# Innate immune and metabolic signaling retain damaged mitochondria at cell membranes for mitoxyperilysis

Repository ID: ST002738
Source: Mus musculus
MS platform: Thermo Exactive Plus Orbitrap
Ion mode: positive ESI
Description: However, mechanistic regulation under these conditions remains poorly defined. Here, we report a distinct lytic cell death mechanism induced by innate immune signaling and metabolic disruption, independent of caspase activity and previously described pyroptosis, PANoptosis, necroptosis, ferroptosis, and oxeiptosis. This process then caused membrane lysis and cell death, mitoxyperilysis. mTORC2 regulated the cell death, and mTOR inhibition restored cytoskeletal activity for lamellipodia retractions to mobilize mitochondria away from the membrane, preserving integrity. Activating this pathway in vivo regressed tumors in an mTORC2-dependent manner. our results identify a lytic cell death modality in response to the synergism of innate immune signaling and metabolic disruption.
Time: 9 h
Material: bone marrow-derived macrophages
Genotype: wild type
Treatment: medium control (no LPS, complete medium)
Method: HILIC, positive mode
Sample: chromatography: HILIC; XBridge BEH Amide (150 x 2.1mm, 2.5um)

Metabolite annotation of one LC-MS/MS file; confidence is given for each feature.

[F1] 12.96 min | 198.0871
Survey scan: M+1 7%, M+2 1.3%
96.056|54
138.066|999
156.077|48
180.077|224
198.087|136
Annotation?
Likely formula C8H11N3O3 ([M+H]+, ion C8H12N3O3+). Confidence 0.98.
Annotated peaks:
96.056 C4H6N3+
138.066 C6H8N3O+
156.077 C6H10N3O2+
180.077 C8H10N3O2+
198.087 precursor
Possible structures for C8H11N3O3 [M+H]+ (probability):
0.49 3-(2-acetamido-1H-imidazol-5-yl)propanoic acid, CC(=O)Nc1ncc(CCC(=O)O)[nH]1
0.51 other

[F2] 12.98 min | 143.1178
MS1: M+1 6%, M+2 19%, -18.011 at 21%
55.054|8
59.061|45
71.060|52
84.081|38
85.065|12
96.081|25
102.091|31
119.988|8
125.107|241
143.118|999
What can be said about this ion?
The ion is C7H15N2O+. Confidence 0.92.
Annotated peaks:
59.061 C2H7N2+
71.060 C3H7N2+
84.081 C5H10N+
85.065 C5H9O+
96.081 C6H10N+
102.091 C5H12NO+
125.107 C7H13N2+
143.118 precursor

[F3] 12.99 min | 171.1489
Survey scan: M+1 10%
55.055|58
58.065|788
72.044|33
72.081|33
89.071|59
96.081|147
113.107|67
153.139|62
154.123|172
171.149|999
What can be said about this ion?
The ion is C9H19N2O+. Confidence 1.00.
Annotated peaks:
55.055 C4H7+
58.065 C3H8N+
72.044 C3H6NO+
72.081 C4H10N+
89.071 C3H9N2O+
96.081 C6H10N+
113.107 C6H13N2+
153.139 C9H17N2+
154.123 C9H16NO+
171.149 precursor

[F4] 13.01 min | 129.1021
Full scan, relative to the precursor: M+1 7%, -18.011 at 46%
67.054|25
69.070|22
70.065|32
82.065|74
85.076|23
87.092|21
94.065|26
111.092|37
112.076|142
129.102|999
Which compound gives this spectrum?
The ion is C6H13N2O+. Confidence 1.00.
Annotated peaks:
67.054 C5H7+
69.070 C5H9+
70.065 C4H8N+
82.065 C5H8N+
85.076 C4H9N2+
87.092 C4H11N2+
94.065 C6H8N+
111.092 C6H11N2+
112.076 C6H10NO+
129.102 precursor

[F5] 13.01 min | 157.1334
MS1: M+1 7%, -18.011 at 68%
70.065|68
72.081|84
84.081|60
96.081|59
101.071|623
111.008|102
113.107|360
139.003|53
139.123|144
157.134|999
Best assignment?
The ion is C8H17N2O+. Confidence 0.94.
Annotated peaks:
70.065 C4H8N+
72.081 C4H10N+
84.081 C5H10N+
96.081 C6H10N+
101.071 C4H9N2O+
113.107 C6H13N2+
139.123 C8H15N2+
157.134 precursor

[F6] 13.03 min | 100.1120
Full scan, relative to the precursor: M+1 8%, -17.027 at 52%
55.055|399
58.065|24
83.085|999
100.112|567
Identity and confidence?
The ion is C6H14N+. Class: Organonitrogen compounds. Confidence 1.00.
Annotated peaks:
55.055 C4H7+
83.085 C6H11+
100.112 precursor

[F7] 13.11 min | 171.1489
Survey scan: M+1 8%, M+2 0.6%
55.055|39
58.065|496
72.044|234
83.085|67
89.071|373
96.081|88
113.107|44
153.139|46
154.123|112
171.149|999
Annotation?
Likely formula C9H18N2O ([M+H]+, ion C9H19N2O+). Confidence 0.84.
Annotated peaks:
55.055 C4H7+
58.065 C3H8N+
72.044 C3H6NO+
83.085 C6H11+
89.071 C3H9N2O+
96.081 C6H10N+
113.107 C6H13N2+
153.139 C9H17N2+
154.123 C9H16NO+
171.149 precursor
Possible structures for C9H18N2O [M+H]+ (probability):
0.10 CC1(C)CC(=NO)CC(C)(C)N1
0.90 other

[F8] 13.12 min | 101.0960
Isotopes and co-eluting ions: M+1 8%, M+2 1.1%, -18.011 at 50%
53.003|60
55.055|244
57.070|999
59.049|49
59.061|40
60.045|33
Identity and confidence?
Likely formula C6H12O ([M+H]+, ion C6H13O+). Class: Organooxygen compounds. Confidence 0.91.
Annotated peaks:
55.055 C4H7+
57.070 C4H9+
59.049 C3H7O+
Possible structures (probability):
0.09 n-Butyl vinyl ether, C=COCCCC as [M+H]+
0.04 2-Butoxyethanol, CCCCOCCO as [M+H-H2O]+
0.04 1-ethenoxy-2-methylpropane, C=COCC(C)C as [M+H]+
0.03 3-methylpentanal, CCC(C)CC=O as [M+H]+
0.03 3,3-Dimethylbutyraldehyde, CC(C)(C)CC=O as [M+H]+
0.77 other

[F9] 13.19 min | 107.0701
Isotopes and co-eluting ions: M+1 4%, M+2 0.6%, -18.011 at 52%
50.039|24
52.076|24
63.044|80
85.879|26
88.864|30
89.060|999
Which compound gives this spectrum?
The ion is C4H11O3+. Confidence 1.00.
Annotated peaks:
63.044 C2H7O2+
89.060 C4H9O2+

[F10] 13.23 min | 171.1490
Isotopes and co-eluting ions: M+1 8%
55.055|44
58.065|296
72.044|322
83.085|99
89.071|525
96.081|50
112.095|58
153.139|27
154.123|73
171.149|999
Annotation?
Likely formula C9H18N2O ([M+H]+, ion C9H19N2O+). Confidence 0.83.
Annotated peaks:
55.055 C4H7+
58.065 C3H8N+
72.044 C3H6NO+
83.085 C6H11+
89.071 C3H9N2O+
96.081 C6H10N+
153.139 C9H17N2+
154.123 C9H16NO+
171.149 precursor
Possible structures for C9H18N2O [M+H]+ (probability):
0.10 CC1(C)CC(=NO)CC(C)(C)N1
0.90 other

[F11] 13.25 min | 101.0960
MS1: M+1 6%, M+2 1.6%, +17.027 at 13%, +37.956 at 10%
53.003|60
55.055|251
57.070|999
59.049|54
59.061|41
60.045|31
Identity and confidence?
Likely formula C6H12O ([M+H]+, ion C6H13O+). Class: Organooxygen compounds. Confidence 0.91.
Annotated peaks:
55.055 C4H7+
57.070 C4H9+
59.049 C3H7O+
Possible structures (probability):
0.09 n-Butyl vinyl ether, C=COCCCC as [M+H]+
0.04 2-Butoxyethanol, CCCCOCCO as [M+H-H2O]+
0.04 1-ethenoxy-2-methylpropane, C=COCC(C)C as [M+H]+
0.03 3-methylpentanal, CCC(C)CC=O as [M+H]+
0.03 3,3-Dimethylbutyraldehyde, CC(C)(C)CC=O as [M+H]+
0.77 other

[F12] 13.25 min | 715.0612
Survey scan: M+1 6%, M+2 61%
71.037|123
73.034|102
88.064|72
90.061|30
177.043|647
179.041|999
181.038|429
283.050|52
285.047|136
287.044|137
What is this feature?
Not annotated.

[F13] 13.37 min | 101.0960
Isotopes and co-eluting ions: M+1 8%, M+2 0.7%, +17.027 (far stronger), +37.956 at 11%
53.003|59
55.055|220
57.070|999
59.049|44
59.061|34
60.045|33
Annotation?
Likely formula C6H12O ([M+H]+, ion C6H13O+). Class: Organooxygen compounds. Confidence 0.91.
Annotated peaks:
55.055 C4H7+
57.070 C4H9+
59.049 C3H7O+
Possible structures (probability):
0.09 n-Butyl vinyl ether, C=COCCCC as [M+H]+
0.04 2-Butoxyethanol, CCCCOCCO as [M+H-H2O]+
0.04 1-ethenoxy-2-methylpropane, C=COCC(C)C as [M+H]+
0.03 3-methylpentanal, CCC(C)CC=O as [M+H]+
0.03 3,3-Dimethylbutyraldehyde, CC(C)(C)CC=O as [M+H]+
0.77 other

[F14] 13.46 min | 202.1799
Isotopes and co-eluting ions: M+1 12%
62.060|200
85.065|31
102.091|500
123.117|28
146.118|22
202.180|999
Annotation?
4-Hydroxy-1-(2-hydroxyethyl)-2,2,6,6-tetramethylpiperidine, C11H23NO2, [M+H]+, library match (level 2). SMILES CC1(C)CC(O)CC(C)(C)N1CCO.
Annotated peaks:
62.060 C2H8NO+
85.065 C5H9O+
102.091 C5H12NO+
123.117 C9H15+
146.118 C7H16NO2+
202.180 precursor

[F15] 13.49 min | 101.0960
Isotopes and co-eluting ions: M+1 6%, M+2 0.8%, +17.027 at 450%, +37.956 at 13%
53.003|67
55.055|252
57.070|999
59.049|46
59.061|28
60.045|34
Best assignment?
Likely formula C6H12O ([M+H]+, ion C6H13O+). Class: Organooxygen compounds. Confidence 0.91.
Annotated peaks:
55.055 C4H7+
57.070 C4H9+
59.049 C3H7O+
Possible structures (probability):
0.09 n-Butyl vinyl ether, C=COCCCC as [M+H]+
0.04 2-Butoxyethanol, CCCCOCCO as [M+H-H2O]+
0.04 1-ethenoxy-2-methylpropane, C=COCC(C)C as [M+H]+
0.03 3-methylpentanal, CCC(C)CC=O as [M+H]+
0.03 3,3-Dimethylbutyraldehyde, CC(C)(C)CC=O as [M+H]+
0.77 other

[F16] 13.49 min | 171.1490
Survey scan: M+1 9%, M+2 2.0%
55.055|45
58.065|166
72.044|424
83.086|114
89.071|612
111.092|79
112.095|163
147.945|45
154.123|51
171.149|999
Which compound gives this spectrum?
Likely formula C9H18N2O ([M+H]+, ion C9H19N2O+). Confidence 0.88.
Annotated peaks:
55.055 C4H7+
58.065 C3H8N+
72.044 C3H6NO+
83.086 C6H11+
89.071 C3H9N2O+
111.092 C6H11N2+
154.123 C9H16NO+
171.149 precursor
Possible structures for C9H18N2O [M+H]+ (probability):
0.27 3-Cyclohexyl-1,1-dimethylurea, CN(C)C(=O)NC1CCCCC1
0.73 other

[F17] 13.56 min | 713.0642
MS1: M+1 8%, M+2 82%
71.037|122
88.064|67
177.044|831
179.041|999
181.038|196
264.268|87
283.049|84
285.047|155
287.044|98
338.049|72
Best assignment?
Not annotated.

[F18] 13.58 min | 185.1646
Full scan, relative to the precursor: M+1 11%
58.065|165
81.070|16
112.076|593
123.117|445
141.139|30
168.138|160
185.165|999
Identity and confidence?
The ion is C10H21N2O+. Confidence 1.00.
Annotated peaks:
58.065 C3H8N+
112.076 C6H10NO+
123.117 C9H15+
141.139 C8H17N2+
168.138 C10H18NO+
185.165 precursor

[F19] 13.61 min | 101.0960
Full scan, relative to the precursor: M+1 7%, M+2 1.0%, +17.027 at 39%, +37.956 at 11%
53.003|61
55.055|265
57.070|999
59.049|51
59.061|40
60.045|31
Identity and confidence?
Likely formula C6H12O ([M+H]+, ion C6H13O+). Class: Organooxygen compounds. Confidence 0.91.
Annotated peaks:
55.055 C4H7+
57.070 C4H9+
59.049 C3H7O+
Possible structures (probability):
0.09 n-Butyl vinyl ether, C=COCCCC as [M+H]+
0.04 2-Butoxyethanol, CCCCOCCO as [M+H-H2O]+
0.04 1-ethenoxy-2-methylpropane, C=COCC(C)C as [M+H]+
0.03 3-methylpentanal, CCC(C)CC=O as [M+H]+
0.03 3,3-Dimethylbutyraldehyde, CC(C)(C)CC=O as [M+H]+
0.77 other

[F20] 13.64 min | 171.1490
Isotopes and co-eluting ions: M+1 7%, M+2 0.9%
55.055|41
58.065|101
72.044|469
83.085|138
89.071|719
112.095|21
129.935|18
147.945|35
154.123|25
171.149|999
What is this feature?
Likely formula C9H18N2O ([M+H]+, ion C9H19N2O+). Confidence 0.89.
Annotated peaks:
55.055 C4H7+
58.065 C3H8N+
72.044 C3H6NO+
83.085 C6H11+
89.071 C3H9N2O+
171.149 precursor
Possible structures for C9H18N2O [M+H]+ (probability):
0.28 3-Cyclohexyl-1,1-dimethylurea, CN(C)C(=O)NC1CCCCC1
0.72 other

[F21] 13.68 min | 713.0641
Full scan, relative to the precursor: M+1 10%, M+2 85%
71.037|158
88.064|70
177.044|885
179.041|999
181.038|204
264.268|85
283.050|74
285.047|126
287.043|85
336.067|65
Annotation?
Not annotated.

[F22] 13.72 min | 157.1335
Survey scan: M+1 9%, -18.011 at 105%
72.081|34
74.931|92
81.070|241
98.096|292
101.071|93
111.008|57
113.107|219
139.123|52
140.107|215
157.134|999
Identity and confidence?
Likely formula C8H16N2O ([M+H]+, ion C8H17N2O+). Confidence 0.72.
Annotated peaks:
72.081 C4H10N+
81.070 C6H9+
98.096 C6H12N+
101.071 C4H9N2O+
113.107 C6H13N2+
139.123 C8H15N2+
140.107 C8H14NO+
157.134 precursor

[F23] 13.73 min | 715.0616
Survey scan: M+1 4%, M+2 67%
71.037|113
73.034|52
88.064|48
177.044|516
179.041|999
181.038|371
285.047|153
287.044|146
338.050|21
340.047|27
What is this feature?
No confident match or formula.

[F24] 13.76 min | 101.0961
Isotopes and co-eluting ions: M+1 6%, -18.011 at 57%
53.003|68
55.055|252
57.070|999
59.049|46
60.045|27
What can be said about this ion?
Likely formula C6H12O ([M+H]+, ion C6H13O+). Class: Organooxygen compounds. Confidence 0.91.
Annotated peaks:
55.055 C4H7+
57.070 C4H9+
59.049 C3H7O+
Possible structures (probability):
0.09 n-Butyl vinyl ether, C=COCCCC as [M+H]+
0.04 2-Butoxyethanol, CCCCOCCO as [M+H-H2O]+
0.04 1-ethenoxy-2-methylpropane, C=COCC(C)C as [M+H]+
0.03 3-methylpentanal, CCC(C)CC=O as [M+H]+
0.03 3,3-Dimethylbutyraldehyde, CC(C)(C)CC=O as [M+H]+
0.77 other

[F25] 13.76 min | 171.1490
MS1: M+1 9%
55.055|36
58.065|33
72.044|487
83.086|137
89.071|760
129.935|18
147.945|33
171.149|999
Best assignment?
Likely formula C9H18N2O ([M+H]+, ion C9H19N2O+). Confidence 0.90.
Annotated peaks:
55.055 C4H7+
58.065 C3H8N+
72.044 C3H6NO+
83.086 C6H11+
89.071 C3H9N2O+
171.149 precursor
Possible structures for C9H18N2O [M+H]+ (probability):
0.28 3-Cyclohexyl-1,1-dimethylurea, CN(C)C(=O)NC1CCCCC1
0.72 other

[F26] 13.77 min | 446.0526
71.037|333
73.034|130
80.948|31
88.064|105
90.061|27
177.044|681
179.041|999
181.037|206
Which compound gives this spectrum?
Unassigned.

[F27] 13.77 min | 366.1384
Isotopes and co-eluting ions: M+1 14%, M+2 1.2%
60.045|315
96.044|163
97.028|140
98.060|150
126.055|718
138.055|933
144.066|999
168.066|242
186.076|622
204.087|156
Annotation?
The ion is C14H24NO10+. Class: Organooxygen compounds. Confidence 1.00.
Annotated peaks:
60.045 C2H6NO+
96.044 C5H6NO+
97.028 C5H5O2+
98.060 C5H8NO+
126.055 C6H8NO2+
138.055 C7H8NO2+
144.066 C6H10NO3+
168.066 C8H10NO3+
186.076 C8H12NO4+
204.087 C8H14NO5+

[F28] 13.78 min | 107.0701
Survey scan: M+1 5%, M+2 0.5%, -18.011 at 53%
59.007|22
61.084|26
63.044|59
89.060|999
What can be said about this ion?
The ion is C4H11O3+. Confidence 1.00.
Annotated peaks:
63.044 C2H7O2+
89.060 C4H9O2+
Possible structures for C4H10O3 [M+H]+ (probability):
0.09 Diethylene glycol, OCCOCCO
0.07 1,2,4-Butanetriol, OCCC(O)CO
0.04 3-methoxypropane-1,2-diol, COCC(O)CO
0.80 other

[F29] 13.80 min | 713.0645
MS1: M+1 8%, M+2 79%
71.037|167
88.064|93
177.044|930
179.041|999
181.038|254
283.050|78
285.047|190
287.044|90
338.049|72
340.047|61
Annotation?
No confident match or formula.

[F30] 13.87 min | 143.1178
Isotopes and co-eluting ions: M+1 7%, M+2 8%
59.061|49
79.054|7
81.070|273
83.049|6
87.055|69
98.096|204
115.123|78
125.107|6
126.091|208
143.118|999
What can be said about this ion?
Likely formula C7H14N2O ([M+H]+, ion C7H15N2O+). Confidence 0.72.
Annotated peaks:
59.061 C2H7N2+
81.070 C6H9+
87.055 C3H7N2O+
98.096 C6H12N+
115.123 C6H15N2+
126.091 C7H12NO+
143.118 precursor
